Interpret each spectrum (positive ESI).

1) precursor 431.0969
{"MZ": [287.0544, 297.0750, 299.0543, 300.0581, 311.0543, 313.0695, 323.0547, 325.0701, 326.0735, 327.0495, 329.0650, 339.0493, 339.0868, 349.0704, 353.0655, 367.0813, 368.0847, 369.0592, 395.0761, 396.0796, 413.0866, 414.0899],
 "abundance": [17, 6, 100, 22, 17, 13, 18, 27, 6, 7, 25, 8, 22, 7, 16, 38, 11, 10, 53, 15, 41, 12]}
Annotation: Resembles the [M+H-H2O]+ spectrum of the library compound (O=C1c2c(O)cc(O)cc2OC(c2ccc(O)c(OC3OC(CO)C(O)C(O)C3O)c2)C1O, m/z 449.1078); the precursor differs by -H2O. (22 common, 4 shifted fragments) That gives C21H19O10+. Treat the relationship as a lead only. Retention time: 2.7 min.
Peaks: m/z 287.0544 C15H11O6+; m/z 297.0750 C17H13O5+; m/z 299.0543 C16H11O6+; m/z 311.0543 C17H11O6+; m/z 313.0695 C17H13O6+; m/z 325.0701 C18H13O6+; m/z 327.0495 C17H11O7+; m/z 329.0650 C17H13O7+; m/z 339.0868 C19H15O6+; m/z 349.0704 C20H13O6+; m/z 353.0655 C19H13O7+; m/z 367.0813 C20H15O7+; m/z 395.0761 C21H15O8+; m/z 413.0866 C21H17O9+

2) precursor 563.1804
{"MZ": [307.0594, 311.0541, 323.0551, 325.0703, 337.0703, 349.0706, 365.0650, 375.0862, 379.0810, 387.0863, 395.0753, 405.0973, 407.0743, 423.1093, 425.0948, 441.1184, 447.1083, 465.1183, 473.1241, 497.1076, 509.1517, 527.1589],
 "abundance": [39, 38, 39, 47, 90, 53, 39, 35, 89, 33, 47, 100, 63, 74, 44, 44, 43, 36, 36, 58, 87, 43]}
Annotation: No annotation. Retention time: 2.8 min.

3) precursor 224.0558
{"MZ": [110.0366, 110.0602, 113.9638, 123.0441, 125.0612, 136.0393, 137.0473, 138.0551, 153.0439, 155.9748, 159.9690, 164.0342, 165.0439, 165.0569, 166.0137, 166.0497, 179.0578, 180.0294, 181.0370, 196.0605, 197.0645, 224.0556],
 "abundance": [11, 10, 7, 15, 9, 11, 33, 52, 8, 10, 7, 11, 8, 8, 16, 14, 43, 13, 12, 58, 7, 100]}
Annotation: Tentative composition C10H10NO5+. Retention time: 2.3 min.
Peaks: m/z 110.0366 C6H6O2+•; m/z 110.0602 C6H8NO+; m/z 123.0441 C7H7O2+; m/z 136.0393 C7H6NO2+; m/z 137.0473 C7H7NO2+•; m/z 138.0551 C7H8NO2+; m/z 164.0342 C8H6NO3+; m/z 166.0137 C7H4NO4+; m/z 166.0497 C8H8NO3+; m/z 179.0578 C9H9NO3+•; m/z 180.0294 C8H6NO4+; m/z 181.0370 C8H7NO4+•; m/z 196.0605 C9H10NO4+; m/z 224.0556 C10H10NO5+ precursor

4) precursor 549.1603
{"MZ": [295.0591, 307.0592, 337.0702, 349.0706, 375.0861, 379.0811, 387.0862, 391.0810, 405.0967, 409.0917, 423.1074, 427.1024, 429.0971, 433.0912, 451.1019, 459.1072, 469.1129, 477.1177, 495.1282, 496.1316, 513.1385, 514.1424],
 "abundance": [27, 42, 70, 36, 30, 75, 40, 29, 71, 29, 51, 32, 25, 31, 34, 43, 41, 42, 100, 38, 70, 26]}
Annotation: Ion C26H29O13+, likely [M+H]+ of C26H28O13; structure open. Retention time: 2.6 min.
Peaks: m/z 295.0591 C17H11O5+; m/z 307.0592 C18H11O5+; m/z 337.0702 C19H13O6+; m/z 387.0862 C23H15O6+; m/z 405.0967 C23H17O7+; m/z 423.1074 C23H19O8+; m/z 427.1024 C22H19O9+; m/z 429.0971 C25H17O7+; m/z 433.0912 C24H17O8+; m/z 451.1019 C24H19O9+; m/z 459.1072 C26H19O8+; m/z 469.1129 C24H21O10+; m/z 477.1177 C26H21O9+; m/z 495.1282 C26H23O10+; m/z 513.1385 C26H25O11+
Structure candidates for C26H28O13 [M+H]+, most likely first: CC1OC(c2c(O)c(C3OCC(O)C(O)C3O)c3oc(-c4ccc(O)cc4)cc(=O)c3c2O)C(O)C(O)C1O (in silico) (8%); CC1OC(c2c(O)c(C3OCC(O)C(O)C3O)c(O)c3c(=O)cc(-c4ccc(O)cc4)oc23)C(O)C(O)C1O (in silico) (4%); not listed (88%)

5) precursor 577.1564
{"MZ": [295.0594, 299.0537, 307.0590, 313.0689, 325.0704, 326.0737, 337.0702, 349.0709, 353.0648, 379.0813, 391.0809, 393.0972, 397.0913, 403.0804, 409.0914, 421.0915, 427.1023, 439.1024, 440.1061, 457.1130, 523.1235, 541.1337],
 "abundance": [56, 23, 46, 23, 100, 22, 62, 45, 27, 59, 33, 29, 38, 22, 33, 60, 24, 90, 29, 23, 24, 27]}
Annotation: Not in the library, but it fragments like 5,7-dihydroxy-3-(4-hydroxyphenyl)-6,8-bis[3,4,5-trihydroxy-6-(hydroxymethyl)oxan-2-yl]chromen-4-one (O=c1c(-c2ccc(O)cc2)coc2c(C3OC(CO)C(O)C(O)C3O)c(O)c(C3OC(CO)C(O)C(O)C3O)c(O)c12) offset by -18.0106 = -H2O. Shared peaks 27, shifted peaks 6. Ion formula C27H29O14+. Treat the relationship as a lead only. Retention time: 2.6 min.
Peaks: m/z 295.0594 C17H11O5+; m/z 307.0590 C18H11O5+; m/z 325.0704 C18H13O6+; m/z 337.0702 C19H13O6+; m/z 349.0709 C20H13O6+; m/z 379.0813 C21H15O7+; m/z 409.0914 C22H17O8+; m/z 427.1023 C22H19O9+; m/z 439.1024 C23H19O9+; m/z 457.1130 C23H21O10+; m/z 523.1235 C27H23O11+; m/z 541.1337 C27H25O12+

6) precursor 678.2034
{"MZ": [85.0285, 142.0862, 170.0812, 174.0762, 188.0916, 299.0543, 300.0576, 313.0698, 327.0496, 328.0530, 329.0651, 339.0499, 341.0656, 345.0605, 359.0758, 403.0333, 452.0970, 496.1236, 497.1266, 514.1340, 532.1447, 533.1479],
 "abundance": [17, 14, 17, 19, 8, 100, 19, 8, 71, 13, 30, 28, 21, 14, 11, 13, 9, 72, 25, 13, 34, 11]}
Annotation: Ion C31H36NO16+, likely [M+H]+ of C31H35NO16; structure open. Retention time: 2.7 min.
Peaks: m/z 85.0285 C4H5O2+; m/z 142.0862 C7H12NO2+; m/z 170.0812 C8H12NO3+; m/z 174.0762 C7H12NO4+; m/z 188.0916 C8H14NO4+; m/z 299.0543 C16H11O6+; m/z 313.0698 C17H13O6+; m/z 327.0496 C17H11O7+; m/z 329.0651 C17H13O7+; m/z 339.0499 C18H11O7+; m/z 341.0656 C18H13O7+; m/z 345.0605 C17H13O8+; m/z 359.0758 C18H15O8+; m/z 452.0970 C23H18NO9+; m/z 496.1236 C25H22NO10+; m/z 514.1340 C25H24NO11+; m/z 532.1447 C25H26NO12+

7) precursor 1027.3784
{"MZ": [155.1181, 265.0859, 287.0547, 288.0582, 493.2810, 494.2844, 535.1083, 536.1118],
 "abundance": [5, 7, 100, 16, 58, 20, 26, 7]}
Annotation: Unknown. Retention time: 2.2 min.

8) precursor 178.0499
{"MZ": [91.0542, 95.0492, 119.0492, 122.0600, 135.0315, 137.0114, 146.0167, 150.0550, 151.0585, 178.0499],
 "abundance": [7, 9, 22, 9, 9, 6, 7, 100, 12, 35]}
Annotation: The ion is C9H8NO3+. Retention time: 2.5 min.
Peaks: m/z 91.0542 C7H7+; m/z 95.0492 C6H7O+; m/z 119.0492 C8H7O+; m/z 122.0600 C7H8NO+; m/z 150.0550 C8H8NO2+; m/z 178.0499 C9H8NO3+ precursor

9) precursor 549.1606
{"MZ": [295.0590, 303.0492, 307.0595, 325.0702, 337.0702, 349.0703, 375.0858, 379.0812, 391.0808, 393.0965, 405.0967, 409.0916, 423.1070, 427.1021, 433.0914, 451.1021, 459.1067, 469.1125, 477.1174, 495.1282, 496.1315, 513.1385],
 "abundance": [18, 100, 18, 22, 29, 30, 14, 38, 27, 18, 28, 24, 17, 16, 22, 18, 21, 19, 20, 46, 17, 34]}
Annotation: Ion C26H29O13+, likely [M+H]+ of C26H28O13; structure open. Retention time: 2.7 min.
Peaks: m/z 295.0590 C17H11O5+; m/z 303.0492 C15H11O7+; m/z 307.0595 C18H11O5+; m/z 325.0702 C18H13O6+; m/z 337.0702 C19H13O6+; m/z 405.0967 C23H17O7+; m/z 423.1070 C23H19O8+; m/z 427.1021 C22H19O9+; m/z 433.0914 C24H17O8+; m/z 451.1021 C24H19O9+; m/z 459.1067 C26H19O8+; m/z 469.1125 C24H21O10+; m/z 477.1174 C26H21O9+; m/z 495.1282 C26H23O10+; m/z 513.1385 C26H25O11+
Structure candidates for C26H28O13 [M+H]+, most likely first: CC1OC(c2c(O)c(C3OCC(O)C(O)C3O)c3oc(-c4ccc(O)cc4)cc(=O)c3c2O)C(O)C(O)C1O (in silico) (6%); CC1OC(c2c(O)c(C3OCC(O)C(O)C3O)c(O)c3c(=O)cc(-c4ccc(O)cc4)oc23)C(O)C(O)C1O (in silico) (4%); not listed (90%)

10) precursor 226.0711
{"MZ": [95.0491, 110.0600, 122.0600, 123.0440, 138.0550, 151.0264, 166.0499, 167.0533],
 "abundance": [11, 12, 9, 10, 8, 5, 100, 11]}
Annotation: The ion is C10H12NO5+. Retention time: 2.4 min.
Peaks: m/z 95.0491 C6H7O+; m/z 110.0600 C6H8NO+; m/z 122.0600 C7H8NO+; m/z 123.0440 C7H7O2+; m/z 138.0550 C7H8NO2+; m/z 166.0499 C8H8NO3+

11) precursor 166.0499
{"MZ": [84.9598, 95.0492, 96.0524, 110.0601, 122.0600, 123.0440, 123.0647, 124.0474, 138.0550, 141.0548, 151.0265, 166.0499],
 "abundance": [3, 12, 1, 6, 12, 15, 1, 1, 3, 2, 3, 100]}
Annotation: C8H7NO3, [M+H]+: Coixol or an isomer (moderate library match). COc1ccc2[nH]c(=O)oc2c1 May be an in-source fragment of scan 10. Retention time: 2.4 min.
Peaks: m/z 95.0492 C6H7O+; m/z 110.0601 C6H8NO+; m/z 122.0600 C7H8NO+; m/z 123.0440 C7H7O2+; m/z 138.0550 C7H8NO2+; m/z 151.0265 C7H5NO3+•; m/z 166.0499 C8H8NO3+ precursor

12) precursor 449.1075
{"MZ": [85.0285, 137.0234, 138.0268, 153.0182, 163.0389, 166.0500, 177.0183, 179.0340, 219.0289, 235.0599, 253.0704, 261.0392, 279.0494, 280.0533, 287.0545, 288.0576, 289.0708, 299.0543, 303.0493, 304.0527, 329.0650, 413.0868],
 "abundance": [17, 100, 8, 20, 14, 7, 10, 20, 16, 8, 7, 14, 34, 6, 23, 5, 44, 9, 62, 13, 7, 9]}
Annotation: The ion is C21H21O11+. Retention time: 2.5 min.
Peaks: m/z 85.0285 C4H5O2+; m/z 137.0234 C7H5O3+; m/z 153.0182 C7H5O4+; m/z 163.0389 C9H7O3+; m/z 177.0183 C9H5O4+; m/z 179.0340 C9H7O4+; m/z 219.0289 C11H7O5+; m/z 235.0599 C12H11O5+; m/z 253.0704 C12H13O6+; m/z 261.0392 C13H9O6+; m/z 279.0494 C13H11O7+; m/z 287.0545 C15H11O6+; m/z 289.0708 C15H13O6+; m/z 299.0543 C16H11O6+; m/z 303.0493 C15H11O7+; m/z 329.0650 C17H13O7+; m/z 413.0868 C21H17O9+

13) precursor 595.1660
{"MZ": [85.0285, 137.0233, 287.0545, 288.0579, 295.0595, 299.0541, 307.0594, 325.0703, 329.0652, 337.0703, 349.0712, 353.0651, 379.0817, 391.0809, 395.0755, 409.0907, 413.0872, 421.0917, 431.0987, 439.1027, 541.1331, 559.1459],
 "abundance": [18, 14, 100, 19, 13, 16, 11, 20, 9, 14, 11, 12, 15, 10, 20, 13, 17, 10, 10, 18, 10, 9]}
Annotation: The ion is C27H31O15+. Retention time: 2.5 min.
Peaks: m/z 85.0285 C4H5O2+; m/z 137.0233 C7H5O3+; m/z 287.0545 C15H11O6+; m/z 295.0595 C17H11O5+; m/z 299.0541 C16H11O6+; m/z 307.0594 C18H11O5+; m/z 325.0703 C18H13O6+; m/z 329.0652 C17H13O7+; m/z 337.0703 C19H13O6+; m/z 353.0651 C19H13O7+; m/z 413.0872 C21H17O9+; m/z 431.0987 C21H19O10+; m/z 541.1331 C27H25O12+; m/z 559.1459 C27H27O13+

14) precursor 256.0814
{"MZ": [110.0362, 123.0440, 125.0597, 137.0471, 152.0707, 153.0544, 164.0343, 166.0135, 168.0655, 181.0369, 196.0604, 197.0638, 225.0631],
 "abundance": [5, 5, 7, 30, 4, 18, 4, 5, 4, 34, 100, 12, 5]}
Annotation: Ion C11H14NO6+, likely [M+H]+ of C11H13NO6; structure open. Retention time: 2.4 min.
Peaks: m/z 123.0440 C7H7O2+; m/z 125.0597 C7H9O2+; m/z 137.0471 C7H7NO2+•; m/z 152.0707 C8H10NO2+; m/z 153.0544 C8H9O3+; m/z 164.0343 C8H6NO3+; m/z 166.0135 C7H4NO4+; m/z 168.0655 C8H10NO3+; m/z 181.0369 C8H7NO4+•; m/z 196.0604 C9H10NO4+

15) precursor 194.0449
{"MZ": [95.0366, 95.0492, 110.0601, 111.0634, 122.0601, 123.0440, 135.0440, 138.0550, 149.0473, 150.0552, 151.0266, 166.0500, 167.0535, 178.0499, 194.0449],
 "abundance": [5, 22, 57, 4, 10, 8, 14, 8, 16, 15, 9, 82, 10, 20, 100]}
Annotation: The ion is C9H8NO4+. May be an in-source fragment. Retention time: 2.3 min.
Peaks: m/z 95.0492 C6H7O+; m/z 110.0601 C6H8NO+; m/z 122.0601 C7H8NO+; m/z 123.0440 C7H7O2+; m/z 135.0440 C8H7O2+; m/z 138.0550 C7H8NO2+; m/z 149.0473 C8H7NO2+•; m/z 150.0552 C8H8NO2+; m/z 151.0266 C7H5NO3+•; m/z 166.0500 C8H8NO3+; m/z 194.0449 C9H8NO4+ precursor

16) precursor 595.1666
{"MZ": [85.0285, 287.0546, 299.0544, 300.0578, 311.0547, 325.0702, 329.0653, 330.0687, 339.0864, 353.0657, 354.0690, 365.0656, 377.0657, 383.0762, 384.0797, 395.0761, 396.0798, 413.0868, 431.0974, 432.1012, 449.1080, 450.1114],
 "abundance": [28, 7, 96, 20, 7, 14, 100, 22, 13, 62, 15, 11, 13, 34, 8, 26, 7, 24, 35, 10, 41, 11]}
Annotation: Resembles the [M+H]+ spectrum of isovitexin 2''-O-rhamnoside (CC1OC(OC2C(c3c(O)cc4oc(-c5ccc(O)cc5)cc(=O)c4c3O)OC(CO)C(O)C2O)C(O)C(O)C1O, m/z 579.1708); the precursor differs by +O. 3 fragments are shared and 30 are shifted. Ion C27H31O15+, neutral C27H30O15. Most simply an extra oxygen (hydroxylated or oxidized form), position undetermined. Retention time: 2.3 min.
Peaks: m/z 85.0285 C4H5O2+; m/z 287.0546 C15H11O6+; m/z 299.0544 C16H11O6+; m/z 311.0547 C17H11O6+; m/z 325.0702 C18H13O6+; m/z 329.0653 C17H13O7+; m/z 339.0864 C19H15O6+; m/z 353.0657 C19H13O7+; m/z 383.0762 C20H15O8+; m/z 413.0868 C21H17O9+; m/z 431.0974 C21H19O10+; m/z 449.1080 C21H21O11+

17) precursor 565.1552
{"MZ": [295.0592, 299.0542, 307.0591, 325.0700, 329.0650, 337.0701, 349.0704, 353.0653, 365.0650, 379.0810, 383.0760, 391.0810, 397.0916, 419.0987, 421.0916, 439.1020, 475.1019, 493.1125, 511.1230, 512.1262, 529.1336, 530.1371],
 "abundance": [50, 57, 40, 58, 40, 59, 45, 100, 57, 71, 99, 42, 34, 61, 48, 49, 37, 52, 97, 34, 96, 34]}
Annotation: Ion C26H29O14+, likely [M+H]+ of C26H28O14; structure open. Retention time: 2.6 min.
Peaks: m/z 295.0592 C17H11O5+; m/z 299.0542 C16H11O6+; m/z 307.0591 C18H11O5+; m/z 325.0700 C18H13O6+; m/z 329.0650 C17H13O7+; m/z 337.0701 C19H13O6+; m/z 353.0653 C19H13O7+; m/z 383.0760 C20H15O8+; m/z 397.0916 C21H17O8+; m/z 419.0987 C20H19O10+; m/z 421.0916 C23H17O8+; m/z 439.1020 C23H19O9+; m/z 475.1019 C26H19O9+; m/z 493.1125 C26H21O10+; m/z 511.1230 C26H23O11+; m/z 529.1336 C26H25O12+

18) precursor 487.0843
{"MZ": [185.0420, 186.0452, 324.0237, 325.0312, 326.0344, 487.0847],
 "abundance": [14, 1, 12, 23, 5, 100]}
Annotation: The ion is C21H20NaO12+. Retention time: 2.5 min.
Peaks: m/z 185.0420 C6H10NaO5+; m/z 324.0237 C15H9NaO7+•; m/z 325.0312 C15H10NaO7+; m/z 487.0847 C21H20NaO12+ precursor

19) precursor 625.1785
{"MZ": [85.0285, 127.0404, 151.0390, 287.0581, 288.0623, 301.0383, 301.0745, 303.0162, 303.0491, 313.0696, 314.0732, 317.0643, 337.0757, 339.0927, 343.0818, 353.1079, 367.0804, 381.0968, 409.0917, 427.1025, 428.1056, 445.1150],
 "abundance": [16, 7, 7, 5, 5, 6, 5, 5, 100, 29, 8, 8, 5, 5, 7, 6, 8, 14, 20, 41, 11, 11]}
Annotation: The ion is C28H33O16+. Retention time: 2.5 min.
Peaks: m/z 85.0285 C4H5O2+; m/z 151.0390 C8H7O3+; m/z 303.0491 C15H11O7+; m/z 313.0696 C17H13O6+; m/z 337.0757 C12H17O11+; m/z 339.0927 C12H19O11+; m/z 343.0818 C18H15O7+; m/z 353.1079 C13H21O11+; m/z 367.0804 C20H15O7+; m/z 381.0968 C21H17O7+; m/z 427.1025 C22H19O9+; m/z 445.1150 C22H21O10+

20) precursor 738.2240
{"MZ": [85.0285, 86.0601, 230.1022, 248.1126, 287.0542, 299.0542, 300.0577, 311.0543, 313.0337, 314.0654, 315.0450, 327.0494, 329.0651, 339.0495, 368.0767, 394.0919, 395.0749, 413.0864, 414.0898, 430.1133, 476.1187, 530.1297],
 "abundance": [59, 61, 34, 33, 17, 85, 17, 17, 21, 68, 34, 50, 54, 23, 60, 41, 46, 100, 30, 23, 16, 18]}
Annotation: Ion C33H40NO18+, likely [M+H]+ of C33H39NO18; structure open. Class: Flavonoids. Retention time: 2.4 min.
Peaks: m/z 85.0285 C4H5O2+; m/z 86.0601 C4H8NO+; m/z 230.1022 C10H16NO5+; m/z 248.1126 C10H18NO6+; m/z 287.0542 C15H11O6+; m/z 299.0542 C16H11O6+; m/z 311.0543 C17H11O6+; m/z 313.0337 C16H9O7+; m/z 314.0654 C16H12NO6+; m/z 327.0494 C17H11O7+; m/z 329.0651 C17H13O7+; m/z 339.0495 C18H11O7+; m/z 368.0767 C19H14NO7+; m/z 394.0919 C21H16NO7+; m/z 395.0749 C21H15O8+; m/z 413.0864 C21H17O9+; m/z 430.1133 C21H20NO9+; m/z 476.1187 C22H22NO11+; m/z 530.1297 C25H24NO12+

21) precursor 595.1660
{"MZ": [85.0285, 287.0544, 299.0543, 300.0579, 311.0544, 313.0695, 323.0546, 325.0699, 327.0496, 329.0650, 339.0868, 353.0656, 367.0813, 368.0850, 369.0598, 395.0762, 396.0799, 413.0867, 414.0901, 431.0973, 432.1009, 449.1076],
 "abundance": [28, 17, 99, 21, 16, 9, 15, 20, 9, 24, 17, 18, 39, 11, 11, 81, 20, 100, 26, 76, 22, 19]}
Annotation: The ion is C27H31O15+. Retention time: 2.7 min.
Peaks: m/z 85.0285 C4H5O2+; m/z 287.0544 C15H11O6+; m/z 299.0543 C16H11O6+; m/z 311.0544 C17H11O6+; m/z 313.0695 C17H13O6+; m/z 323.0546 C18H11O6+; m/z 325.0699 C18H13O6+; m/z 327.0496 C17H11O7+; m/z 329.0650 C17H13O7+; m/z 339.0868 C19H15O6+; m/z 353.0656 C19H13O7+; m/z 367.0813 C20H15O7+; m/z 369.0598 C19H13O8+; m/z 413.0867 C21H17O9+; m/z 431.0973 C21H19O10+; m/z 449.1076 C21H21O11+

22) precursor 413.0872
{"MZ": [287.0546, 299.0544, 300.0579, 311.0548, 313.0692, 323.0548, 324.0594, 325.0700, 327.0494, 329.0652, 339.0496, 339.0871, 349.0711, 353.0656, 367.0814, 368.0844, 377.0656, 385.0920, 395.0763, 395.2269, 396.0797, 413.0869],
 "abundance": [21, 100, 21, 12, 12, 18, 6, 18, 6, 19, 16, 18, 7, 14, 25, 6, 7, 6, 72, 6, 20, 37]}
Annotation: The ion is C21H17O9+. Retention time: 2.7 min.
Peaks: m/z 287.0546 C15H11O6+; m/z 299.0544 C16H11O6+; m/z 311.0548 C17H11O6+; m/z 323.0548 C18H11O6+; m/z 325.0700 C18H13O6+; m/z 327.0494 C17H11O7+; m/z 329.0652 C17H13O7+; m/z 339.0496 C18H11O7+; m/z 339.0871 C19H15O6+; m/z 349.0711 C20H13O6+; m/z 353.0656 C19H13O7+; m/z 367.0814 C20H15O7+; m/z 377.0656 C21H13O7+; m/z 385.0920 C20H17O8+; m/z 395.0763 C21H15O8+; m/z 413.0869 C21H17O9+ precursor

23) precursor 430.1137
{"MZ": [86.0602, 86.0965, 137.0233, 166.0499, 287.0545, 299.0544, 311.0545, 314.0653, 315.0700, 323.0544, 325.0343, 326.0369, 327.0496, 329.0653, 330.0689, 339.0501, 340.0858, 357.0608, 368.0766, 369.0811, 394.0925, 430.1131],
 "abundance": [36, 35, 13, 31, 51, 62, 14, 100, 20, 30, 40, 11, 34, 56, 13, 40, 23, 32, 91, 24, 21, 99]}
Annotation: The ion is C21H20NO9+. Retention time: 2.3 min.
Peaks: m/z 86.0602 C4H8NO+; m/z 86.0965 C5H12N+; m/z 137.0233 C7H5O3+; m/z 166.0499 C8H8NO3+; m/z 287.0545 C15H11O6+; m/z 299.0544 C16H11O6+; m/z 311.0545 C17H11O6+; m/z 314.0653 C16H12NO6+; m/z 323.0544 C18H11O6+; m/z 325.0343 C17H9O7+; m/z 327.0496 C17H11O7+; m/z 329.0653 C17H13O7+; m/z 339.0501 C18H11O7+; m/z 357.0608 C18H13O8+; m/z 368.0766 C19H14NO7+; m/z 394.0925 C21H16NO7+; m/z 430.1131 C21H20NO9+ precursor

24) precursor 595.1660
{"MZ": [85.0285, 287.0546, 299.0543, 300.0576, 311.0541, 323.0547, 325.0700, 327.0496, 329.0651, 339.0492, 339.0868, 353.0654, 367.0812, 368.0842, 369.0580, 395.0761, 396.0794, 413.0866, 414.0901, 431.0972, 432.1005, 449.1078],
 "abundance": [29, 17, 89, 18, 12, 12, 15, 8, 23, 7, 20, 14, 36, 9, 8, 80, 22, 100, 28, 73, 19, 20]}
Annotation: The ion is C27H31O15+. Retention time: 2.8 min.
Peaks: m/z 85.0285 C4H5O2+; m/z 287.0546 C15H11O6+; m/z 299.0543 C16H11O6+; m/z 311.0541 C17H11O6+; m/z 323.0547 C18H11O6+; m/z 325.0700 C18H13O6+; m/z 327.0496 C17H11O7+; m/z 329.0651 C17H13O7+; m/z 339.0492 C18H11O7+; m/z 339.0868 C19H15O6+; m/z 353.0654 C19H13O7+; m/z 367.0812 C20H15O7+; m/z 413.0866 C21H17O9+; m/z 431.0972 C21H19O10+; m/z 449.1078 C21H21O11+

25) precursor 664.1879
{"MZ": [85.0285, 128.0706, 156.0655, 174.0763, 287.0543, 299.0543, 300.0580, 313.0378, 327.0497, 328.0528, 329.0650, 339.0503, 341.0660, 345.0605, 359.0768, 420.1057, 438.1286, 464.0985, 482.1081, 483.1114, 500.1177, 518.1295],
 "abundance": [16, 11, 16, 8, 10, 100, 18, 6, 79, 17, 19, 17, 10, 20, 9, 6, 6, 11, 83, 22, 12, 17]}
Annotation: Ion C30H34NO16+, likely [M+H]+ of C30H33NO16; structure open. Retention time: 2.6 min.
Peaks: m/z 85.0285 C4H5O2+; m/z 128.0706 C6H10NO2+; m/z 156.0655 C7H10NO3+; m/z 174.0763 C7H12NO4+; m/z 287.0543 C15H11O6+; m/z 299.0543 C16H11O6+; m/z 327.0497 C17H11O7+; m/z 329.0650 C17H13O7+; m/z 339.0503 C18H11O7+; m/z 341.0660 C18H13O7+; m/z 345.0605 C17H13O8+; m/z 359.0768 C18H15O8+; m/z 482.1081 C24H20NO10+; m/z 500.1177 C24H22NO11+; m/z 518.1295 C24H24NO12+

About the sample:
Source: Zea mays with Bacillus subtilis
Instrument: Q-Exactive
Study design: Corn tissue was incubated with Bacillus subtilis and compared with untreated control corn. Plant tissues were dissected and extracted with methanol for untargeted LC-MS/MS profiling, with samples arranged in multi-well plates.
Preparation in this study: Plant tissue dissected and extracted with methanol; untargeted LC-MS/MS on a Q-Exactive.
Treatment: Bacillus subtilis inoculation
Material: corn plant tissue
Extract: methanol
Dataset: Corn-Bacillus Interaction V
